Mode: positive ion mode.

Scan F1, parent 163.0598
S, 15-50%:
69.0341 [C4H5O+ (C2H6O4 lost)],79.0547,83.0497 [C5H7O+ (CH4O4 lost)],99.0444 [C5H7O2+ (CH2O2 + H2O lost)],107.0858
Vs, >50%:
81.0340 [C5H5O+ (CH6O4 lost)],83.0131 [C4H3O2+ (C2H8O3 lost)],93.0701,105.0338,117.0547 [C5H9O3+ (CH2O2 lost)]
Assignment: Ion formula C6H11O5+; adduct and structure open. Confidence 0.98. Elutes at 0.1 min.

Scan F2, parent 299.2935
M, 4-15%:
97.1017 [C7H13+]
S, 15-50%:
55.0550 [C4H7+],57.0706 [C4H9+],67.0548 [C5H7+],69.0705 [C5H9+],71.0860 [C5H11+],81.0704 [C6H9+],83.0860 [C6H11+],95.0860 [C7H11+]
Vs, >50%:
299.2946 [C19H39O2+ precursor]
Assignment: C19H39O2+; most likely C19H38O2 as [M+H]+. No structure assigned. Likely class: Fatty Acyls. Confidence 0.93. Elutes at 0.1 min.

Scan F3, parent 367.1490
S, 15-50%:
182.0600 [C12H8NO+],202.0861 [C12H12NO2+]
Vs, >50%:
144.0807 [C10H10N+],156.0807 [C11H10N+],170.0600 [C11H8NO+],184.0753 [C12H10NO+],229.0969 [C13H13N2O2+],230.0810 [C13H12NO3+],247.1074,367.1494 [C17H23N2O7+ precursor]
Assignment: Formula C17H22N2O7, ion [M+H]+. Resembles 1-beta-D-Glucopyranosyl-L-tryptophan (NC(Cc1cn(C2OC(CO)C(O)C(O)C2O)c2ccccc12)C(=O)O) but not peak for peak; possibly an isomer. Elutes at 0.4 min.

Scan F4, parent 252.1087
W, <4%:
129.1026,132.1020
M, 4-15%:
84.0813 [C5H10N+],86.0969,126.0223,137.0456 [C5H5N4O+],162.0766
S, 15-50%:
136.0619 [C5H6N5+]
Vs, >50%:
70.0658 [C4H8N+],116.0708 [C5H10NO2+]
Assignment: C10H14N5O3+; most likely C10H13N5O3 as [M+H]+. No structure assigned. Confidence 0.93. Elutes at 0.5 min.
Structure candidates for C10H13N5O3 [M+H]+, most likely first: Deoxyadenosine, Nc1ncnc2c1ncn2C1CC(O)C(CO)O1 30%; something else 70%

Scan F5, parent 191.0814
M, 4-15%:
70.0292 [C3H4NO+],105.9634,128.9509,154.9416,159.0009
S, 15-50%:
145.0758 [C9H9N2+ (CH2O2 lost)],168.0061,172.9525
Vs, >50%:
173.0710 [C10H9N2O+ (H2O lost)],191.0816 [C10H11N2O2+ precursor]
Assignment: Ion formula C10H11N2O2+; adduct and structure open. Confidence 0.94. Elutes at 0.7 min.

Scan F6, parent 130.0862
W, <4%:
56.0502,97.0079,112.0760
M, 4-15%:
84.0812 [C5H10N+ (CH2O2 lost)],130.0863 [C6H12NO2+ precursor]
Vs, >50%:
84.0449 [C4H6NO+ (C2H6O lost)]
Assignment: Ion formula C6H12NO2+; adduct and structure open. Confidence 1.00. Elutes at 1.0 min.

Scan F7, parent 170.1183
S, 15-50%:
124.1122 [C8H14N+ (CH2O2 lost)],135.0805 [C9H11O+ (H2O + NH3 lost)],142.1226 [C8H16NO+ (CO lost)]
Vs, >50%:
55.0550 [C4H7+],79.0548 [C6H7+ (C3H9NO2 lost)],83.0860 [C6H11+ (C3H5NO2 lost)],97.1015 [C7H13+ (C2H3NO2 lost)],107.0858 [C8H11+ (CH5NO2 lost)],125.0962 [C8H13O+ (CH3NO lost)],170.1178 [C9H16NO2+ precursor]
Assignment: Ion formula C9H16NO2+; adduct and structure open. Confidence 1.00. Elutes at 2.2 min.

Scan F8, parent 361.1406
S, 15-50%:
200.0944 [C12H12N2O+•],213.1022 [C13H13N2O+],227.1177 [C14H15N2O+],255.1126 [C15H15N2O2+],283.1074 [C16H15N2O3+ (C2H6O3 lost)],301.1180 [C16H17N2O4+ (C2H4O2 lost)],333.1440 [C17H21N2O5+ (CO lost)],343.1283 [C18H19N2O5+ (H2O lost)]
Vs, >50%:
273.1230 [C15H17N2O3+ (C3H4O3 lost)],361.1388 [C18H21N2O6+ precursor]
Assignment: C18H21N2O6+; most likely C18H20N2O6 as [M+H]+. No structure assigned. Confidence 0.94. Elutes at 2.3 min.
Structure candidates for C18H20N2O6 [M+H]+, most likely first: CC1=C(CCC(=O)O)C(=Cc2[nH]c(C=O)c(C)c2CCC(=O)O)NC1=O (in silico) 9%; Cc1c(-c2[nH]c(C=O)c(CCC(=O)O)c2C)[nH]c(C=O)c1CCC(=O)O (in silico) 3%; Cc1c(C=O)[nH]c(-c2[nH]c(C=O)c(C)c2CCC(=O)O)c1CCC(=O)O (in silico) 3%; something else 85%

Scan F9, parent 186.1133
M, 4-15%:
70.0293 [C3H4NO+],72.0450 [C3H6NO+],80.0500 [C5H6N+],84.0449 [C4H6NO+],86.0969 [C5H12N+],112.1123 [C7H14N+ (C2H2O3 lost)]
S, 15-50%:
84.0812 [C5H10N+],122.0965 [C8H12N+ (CH2O2 + H2O lost)]
Vs, >50%:
140.1069 [C8H14NO+ (CH2O2 lost)],186.1124 [C9H16NO3+ precursor]
Assignment: Ion formula C9H16NO3+; adduct and structure open. Confidence 1.00. Elutes at 2.3 min.

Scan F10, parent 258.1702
S, 15-50%:
93.0703 [C7H9+],95.0859 [C7H11+],135.1168 [C10H15+],179.1429 [C12H19O+ (CH5NO3 lost)],195.1380 [C12H19O2+ (CH5NO2 lost)]
Vs, >50%:
67.0548 [C5H7+],81.0704 [C6H9+],159.1167 [C12H15+ (CH9NO4 lost)],177.1273 [C12H17O+ (CH7NO3 lost)],194.1540 [C12H20NO+ (CH2O2 + H2O lost)]
Assignment: Ion formula C13H24NO4+; adduct and structure open. Confidence 0.97. Elutes at 2.3 min.

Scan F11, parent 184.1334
S, 15-50%:
55.0550 [C4H7+],79.0548 [C6H7+],81.0704 [C6H9+],97.1016 [C7H13+ (C3H5NO2 lost)]
Vs, >50%:
69.0705 [C5H9+],93.0703 [C7H9+ (C3H9NO2 lost)],121.1013 [C9H13+ (CH5NO2 lost)],138.1277 [C9H16N+ (CH2O2 lost)],139.1118 [C9H15O+ (CH3NO lost)],184.1332 [C10H18NO2+ precursor]
Assignment: Ion formula C10H18NO2+; adduct and structure open. Confidence 1.00. Elutes at 2.4 min.

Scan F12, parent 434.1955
S, 15-50%:
84.0449 [C4H6NO+],127.1118 [C8H15O+],162.0219 [C5H8NO3S+],179.0484 [C5H11N2O3S+],202.1261 [C10H20NOS+],305.1524 [C13H25N2O4S+],359.1630 [C16H27N2O5S+ (C2H5NO2 lost)]
Vs, >50%:
76.0221 [C2H6NS+],159.0838 [C8H15OS+],287.1421 [C13H23N2O3S+]
Assignment: C18H32N3O7S+; most likely C18H31N3O7S as [M+H]+. No structure assigned. Confidence 0.97. Elutes at 2.4 min.
Structure candidates for C18H31N3O7S [M+H]+, most likely first: CCCCCC(=O)CCSCC(NC(=O)CCC(N)C(=O)O)C(=O)NCC(=O)O (in silico) 21%; something else 79%

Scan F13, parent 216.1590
M, 4-15%:
81.0704 [C6H9+],93.0702 [C7H9+],97.0651 [C6H9O+],107.0858 [C8H11+],153.1273 [C10H17O+ (CH5NO2 lost)],170.1538 [C10H20NO+ (CH2O2 lost)]
S, 15-50%:
69.0705 [C5H9+],135.1168 [C10H15+ (CH7NO3 lost)],152.1433 [C10H18N+ (CH2O2 + H2O lost)]
Vs, >50%:
198.1488 [C11H20NO2+ (H2O lost)]
Assignment: C11H22NO3+; most likely C11H21NO3 as [M+H]+. No structure assigned. Confidence 0.98. Elutes at 2.4 min.
Structure candidates for C11H21NO3 [M+H]+, most likely first: 11-amino-11-oxoundecanoic acid, NC(=O)CCCCCCCCCC(=O)O (in silico) 19%; 11-amino-2-oxoundecanoic acid, NCCCCCCCCCC(=O)C(=O)O 3%; something else 78%

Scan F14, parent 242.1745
S, 15-50%:
119.0856 [C9H11+],171.1170 [C13H15+ (H9NO3 lost)],189.1276 [C13H17O+ (2 H2O + NH3 lost)],207.1377 [C13H19O2+ (H2O + NH3 lost)],224.1643 [C13H22NO2+ (H2O lost)]
Vs, >50%:
81.0704 [C6H9+],95.0859 [C7H11+],161.1325 [C12H17+ (CH7NO3 lost)],179.1431 [C12H19O+ (CH5NO2 lost)],242.1749 [C13H24NO3+ precursor]
Assignment: Ion formula C13H24NO3+; adduct and structure open. Confidence 0.99. Elutes at 2.5 min.

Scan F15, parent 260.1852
S, 15-50%:
67.0549 [C5H7+],69.0704 [C5H9+],81.0704 [C6H9+],109.1014 [C8H13+],161.1322 [C12H17+ (CH9NO4 lost)],179.1428 [C12H19O+ (CH7NO3 lost)],197.1536 [C12H21O2+ (CH5NO2 lost)],225.1484 [C13H21O3+ (H2O + NH3 lost)]
Vs, >50%:
95.0859 [C7H11+],215.1638 [C12H23O3+ (CH3NO lost)]
Assignment: Ion formula C13H26NO4+; adduct and structure open. Confidence 0.99. Elutes at 2.5 min.

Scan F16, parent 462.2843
M, 4-15%:
67.0549 [C5H7+],110.0603 [C6H8NO+],199.1115 [C14H15O+]
S, 15-50%:
84.0449 [C4H6NO+],317.2108 [C20H29O3+],444.2739 [C26H38NO5+ (H2O lost)]
Vs, >50%:
86.0605 [C4H8NO+],128.0707 [C6H10NO2+],362.1959 [C20H28NO5+],462.2845 [C26H40NO6+ precursor]
Assignment: Ion formula C26H40NO6+; adduct and structure open. Confidence 0.99. Elutes at 2.5 min.

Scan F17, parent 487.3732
M, 4-15%:
81.0704 [C6H9+],83.0860 [C6H11+],93.0703 [C7H9+],95.0859 [C7H11+],97.1015 [C7H13+],107.0857 [C8H11+],163.1482 [C12H19+],180.1746 [C12H22N+]
S, 15-50%:
244.1904 [C13H26NO3+]
Vs, >50%:
226.1800 [C13H24NO2+]
Assignment: Ion formula C26H51N2O6+; adduct and structure open. Confidence 0.98. Elutes at 2.6 min.

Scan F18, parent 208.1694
S, 15-50%:
67.0548 [C5H7+],79.0548 [C6H7+],81.0704 [C6H9+],93.0703 [C7H9+],95.0859 [C7H11+],96.0811 [C6H10N+],107.0858 [C8H11+],110.0966 [C7H12N+ (C6H10O lost)],124.1122 [C8H14N+ (C5H8O lost)]
Vs, >50%:
180.1746 [C12H22N+ (CO lost)]
Assignment: Ion formula C13H22NO+; adduct and structure open. Confidence 0.97. Elutes at 2.6 min.

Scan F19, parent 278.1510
S, 15-50%:
67.0549 [C5H7+],81.0704 [C6H9+],119.0859 [C9H11+],161.1324 [C12H17+],179.1432 [C12H19O+ (C2H6KNO lost)],196.1698 [C12H22NO+ (C2H3KO lost)],207.1383 [C13H19O2+ (CH6KN lost)],260.1412 [C14H23KNO+ (H2O lost)]
Vs, >50%:
95.0859 [C7H11+],224.1644 [C13H22NO2+ (CH3K lost)]
Assignment: Ion formula C14H25KNO2+; adduct and structure open. This ion alone may not settle the call. Confidence 0.90. Elutes at 2.6 min.

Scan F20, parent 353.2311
S, 15-50%:
67.0549 [C5H7+],71.0861 [C5H11+],81.0704 [C6H9+],91.0546 [C7H7+],105.0702 [C8H9+],117.0701 [C9H9+],299.2001 [C20H27O2+ (3 H2O lost)],317.2105 [C20H29O3+ (2 H2O lost)],335.2211 [C20H31O4+ (H2O lost)]
Vs, >50%:
353.2294 [C20H33O5+ precursor]
Assignment: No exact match. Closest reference: dinoprost, CCCCCC(O)C=CC1C(O)CC(O)C1CC=CCCCC(=O)O ([M+H-H2O]+ 337.2373), shifted by +15.9949 (+O). (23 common, 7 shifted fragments) That gives C20H33O5+. Treat the relationship as a lead only. Elutes at 2.6 min.

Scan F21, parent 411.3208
S, 15-50%:
81.0704 [C6H9+],95.0861 [C7H11+],168.1382 [C10H18NO+],182.1537 [C11H20NO+],185.1647 [C10H21N2O+],196.1698 [C12H22NO+],227.2113 [C13H27N2O+],393.3118 [C23H41N2O3+ (H2O lost)],411.3219 [C23H43N2O4+ precursor]
Vs, >50%:
210.1851 [C13H24NO+]
Assignment: Ion formula C23H43N2O4+; adduct and structure open. Confidence 0.95. Elutes at 2.6 min.

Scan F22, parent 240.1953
S, 15-50%:
55.0550 [C4H7+],57.0706 [C4H9+],67.0548 [C5H7+],69.0705 [C5H9+],81.0704 [C6H9+],83.0860 [C6H11+],95.0859 [C7H11+],97.1015 [C7H13+],194.1903 [C13H24N+ (CH2O2 lost)]
Vs, >50%:
240.1955 [C14H26NO2+ precursor]
Assignment: Ion formula C14H26NO2+; adduct and structure open. Confidence 1.00. Elutes at 2.6 min.

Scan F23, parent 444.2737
M, 4-15%:
67.0549 [C5H7+],84.0448 [C4H6NO+],91.0546 [C7H7+],133.0647 [C9H9O+],145.0647 [C10H9O+]
S, 15-50%:
86.0605 [C4H8NO+],299.1999 [C20H27O2+],317.2105 [C20H29O3+]
Vs, >50%:
128.0706 [C6H10NO2+],444.2740 [C26H38NO5+ precursor]
Assignment: Ion formula C26H38NO5+; adduct and structure open. Confidence 0.92. Elutes at 2.7 min.

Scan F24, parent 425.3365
M, 4-15%:
95.0859 [C7H11+],213.1960 [C12H25N2O+]
S, 15-50%:
81.0704 [C6H9+],196.1696 [C12H22NO+],199.1805 [C11H23N2O+],227.2115 [C13H27N2O+],407.3267 [C24H43N2O3+ (H2O lost)],425.3387 [C24H45N2O4+ precursor]
Vs, >50%:
182.1539 [C11H20NO+],210.1851 [C13H24NO+]
Assignment: C24H45N2O4+; most likely C24H44N2O4 as [M+H]+. No structure assigned. Confidence 0.72. Elutes at 2.7 min.

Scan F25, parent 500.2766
S, 15-50%:
62.0607,67.0548,79.0548 [C6H7+],81.0704 [C6H9+],91.0546 [C7H7+],93.0703 [C7H9+],117.0700 [C9H9+],131.0856 [C10H11+],285.2208
Vs, >50%:
359.2575 [C23H35O3+]
Assignment: [M+H]+ of C25H42NO7P. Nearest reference: LPE 20:5; the fit is partial. Belongs to lysophosphatidylethanolamine. Elutes at 2.7 min.

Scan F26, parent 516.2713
S, 15-50%:
67.0548 [C5H7+],71.0861 [C5H11+],91.0546 [C7H7+],99.0808 [C6H11O+],117.0701 [C9H9+],119.0857 [C9H11+],151.1118 [C10H15O+],301.2155 [C20H29O2+],455.2183 [C23H36O7P+ (C2H7NO lost)]
Vs, >50%:
375.2524 [C23H35O4+]
Assignment: Ion formula C25H43NO8P+; adduct and structure open. Likely class: Glycerophospholipids. Confidence 0.92. Elutes at 2.7 min.

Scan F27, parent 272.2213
M, 4-15%:
57.0706 [C4H9+],67.0548 [C5H7+],81.0704 [C6H9+],83.0860 [C6H11+],95.0859 [C7H11+],109.1014 [C8H13+],121.1013 [C9H13+],208.2060
S, 15-50%:
69.0705 [C5H9+]
Vs, >50%:
254.2111 [C15H28NO2+ (H2O lost)]
Assignment: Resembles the [M+H]+ spectrum of 2-hydroxypentadecanal oxime (CCCCCCCCCCCCCC(O)C=NO, m/z 258.2428); the precursor differs by +O -H2. (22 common, 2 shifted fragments) That gives C15H29NO3 ([M+H]+). The formula is firmer than the structure. Elutes at 2.7 min.

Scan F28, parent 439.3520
M, 4-15%:
56.0502 [C3H6N+],67.0548 [C5H7+]
S, 15-50%:
81.0704 [C6H9+],95.0859 [C7H11+],213.1960 [C12H25N2O+],227.2116 [C13H27N2O+],421.3421 [C25H45N2O3+ (H2O lost)],439.3530 [C25H47N2O4+ precursor]
Vs, >50%:
196.1696 [C12H22NO+],210.1851 [C13H24NO+]
Assignment: Ion formula C25H47N2O4+; adduct and structure open. Confidence 0.94. Elutes at 2.7 min.

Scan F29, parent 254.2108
M, 4-15%:
55.0550 [C4H7+],57.0706 [C4H9+],83.0860 [C6H11+]
S, 15-50%:
67.0548 [C5H7+],69.0705 [C5H9+],81.0704 [C6H9+],95.0859 [C7H11+],109.1015 [C8H13+],208.2059 [C14H26N+ (CH2O2 lost)]
Vs, >50%:
254.2111 [C15H28NO2+ precursor]
Assignment: Ion formula C15H28NO2+; adduct and structure open. Confidence 0.99. Elutes at 2.7 min.

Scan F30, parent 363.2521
S, 15-50%:
67.0548 [C5H7+],81.0704 [C6H9+],91.0546 [C7H7+],93.0702 [C7H9+],95.0859 [C7H11+],105.0702 [C8H9+],119.0857 [C9H11+],131.0855 [C10H11+]
Vs, >50%:
327.2314 [C22H31O2+ (2 H2O lost)],345.2419 [C22H33O3+ (H2O lost)]
Assignment: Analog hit: Prostaglandin A1 | CCCCCC(O)C=CC1C=CC(=O)C1CCCCCCC(=O)O | [M+H-H2O]+ | delta +44.0262 | +C2H4O. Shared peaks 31, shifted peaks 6. That gives C22H35O4+. The link is tentative. Elutes at 2.7 min.

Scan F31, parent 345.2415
S, 15-50%:
67.0548 [C5H7+],79.0548 [C6H7+],81.0704 [C6H9+],85.0289 [C4H5O2+],91.0546 [C7H7+],95.0859 [C7H11+],105.0701 [C8H9+],131.0855 [C10H11+]
Vs, >50%:
327.2315 [C22H31O2+ (H2O lost)],345.2418 [C22H33O3+ precursor]
Assignment: Ion formula C22H33O3+; adduct and structure open. Confidence 1.00. Possibly an in-source product of F30. Elutes at 2.7 min.

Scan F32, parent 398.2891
S, 15-50%:
67.0548 [C5H7+],81.0705 [C6H9+],91.0547 [C7H7+],93.0703 [C7H9+],95.0859 [C7H11+],105.0700 [C8H9+],119.0857 [C9H11+],131.0854 [C10H11+]
Vs, >50%:
327.2310 [C22H31O2+ (H9NO3 lost)],345.2422 [C22H33O3+ (2 H2O + NH3 lost)]
Assignment: Ion formula C22H40NO5+; adduct and structure open. Likely class: Fatty Acyls. Confidence 1.00. Elutes at 2.7 min.

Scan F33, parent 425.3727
M, 4-15%:
56.0502 [C3H6N+],67.0549 [C5H7+],69.0705 [C5H9+],81.0704 [C6H9+],83.0860 [C6H11+],95.0859 [C7H11+],408.3477 [C25H46NO3+ (NH3 lost)]
S, 15-50%:
227.2116 [C13H27N2O+],425.3744 [C25H49N2O3+ precursor]
Vs, >50%:
210.1852 [C13H24NO+]
Assignment: Tentative composition C25H49N2O3+. Confidence 0.83. Elutes at 2.7 min.

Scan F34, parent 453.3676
M, 4-15%:
56.0502 [C3H6N+],67.0548 [C5H7+],81.0704 [C6H9+],95.0859 [C7H11+],209.2011 [C13H25N2+],226.1799 [C13H24NO2+],435.3575 [C26H47N2O3+ (H2O lost)],453.3680 [C26H49N2O4+ precursor]
S, 15-50%:
227.2115 [C13H27N2O+]
Vs, >50%:
210.1850 [C13H24NO+]
Assignment: Tentative composition C26H49N2O4+. Confidence 0.87. Elutes at 2.7 min.

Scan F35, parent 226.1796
M, 4-15%:
97.1015 [C7H13+],107.0858 [C8H11+]
S, 15-50%:
55.0550 [C4H7+],69.0705 [C5H9+],81.0704 [C6H9+],83.0860 [C6H11+],95.0859 [C7H11+],163.1481 [C12H19+ (CH5NO2 lost)],180.1746 [C12H22N+ (CH2O2 lost)]
Vs, >50%:
226.1800 [C13H24NO2+ precursor]
Assignment: Ion formula C13H24NO2+; adduct and structure open. Confidence 1.00. Elutes at 2.8 min.
Structure candidates, most likely first: 13-amino-13-oxotridecanoic acid, NC(=O)CCCCCCCCCCCC(=O)O as [M+H-H2O]+ (in silico) 9%; azacyclotetradecane-2,14-dione, O=C1CCCCCCCCCCCC(=O)N1 as [M+H]+ 3%; 12-(methylamino)-12-oxododecanoic acid, CNC(=O)CCCCCCCCCCC(=O)O as [M+H-H2O]+ 3%; something else 85%

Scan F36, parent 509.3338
W, <4%:
71.0735,98.9845,509.3372 [C24H50N2O7P+ precursor]
M, 4-15%:
60.0815 [C3H10N+]
S, 15-50%:
86.0969 [C5H12N+],124.9999 [C2H6O4P+]
Vs, >50%:
184.0733 [C5H15NO4P+]
Assignment: Ion formula C24H50N2O7P+; adduct and structure open. Confidence 0.95. Elutes at 2.8 min.
Structure candidates for C24H49N2O7P [M+H]+, most likely first: CCCCCCCCCCCCCCCC(=O)NC(COP(=O)([O-])OCC[N+](C)(C)C)C(=O)O 14%; something else 86%

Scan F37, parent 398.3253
W, <4%:
57.0342,69.0705,81.0705,95.0858,144.1021,339.2523
M, 4-15%:
60.0815 [C3H10N+]
Vs, >50%:
85.0289 [C4H5O2+],398.3260 [C23H44NO4+ precursor]
Assignment: acylcarnitine; CAR 16:1; C23H43NO4; [M+H]+. The chain is known only by its carbons and double bonds. Elutes at 2.8 min.

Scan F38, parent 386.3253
S, 15-50%:
67.0549 [C5H7+],322.2739 [C20H36NO2+ (C2H8O2 lost)],368.2771
Vs, >50%:
81.0704 [C6H9+],85.0289 [C4H5O2+],95.0859 [C7H11+],214.1802 [C12H24NO2+],338.3049 [C21H40NO2+ (CH4O2 lost)],368.3161 [C22H42NO3+ (H2O lost)],386.3298 [C22H44NO4+ precursor]
Assignment: Ion formula C22H44NO4+; adduct and structure open. Confidence 0.94. Elutes at 2.9 min.

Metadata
Organism or sample type: Golden Syrian hamster
Acquired on: Q Exactive Plus
Study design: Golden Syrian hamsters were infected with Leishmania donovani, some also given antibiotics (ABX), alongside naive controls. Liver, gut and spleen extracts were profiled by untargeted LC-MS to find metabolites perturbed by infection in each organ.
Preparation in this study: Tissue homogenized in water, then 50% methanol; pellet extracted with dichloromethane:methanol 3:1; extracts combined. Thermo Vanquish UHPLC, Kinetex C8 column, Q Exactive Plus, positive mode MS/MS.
Run details: treatment: antibiotics; material: spleen; health: uninfected; method: C8 column, positive mode, Q Exactive Plus
Title: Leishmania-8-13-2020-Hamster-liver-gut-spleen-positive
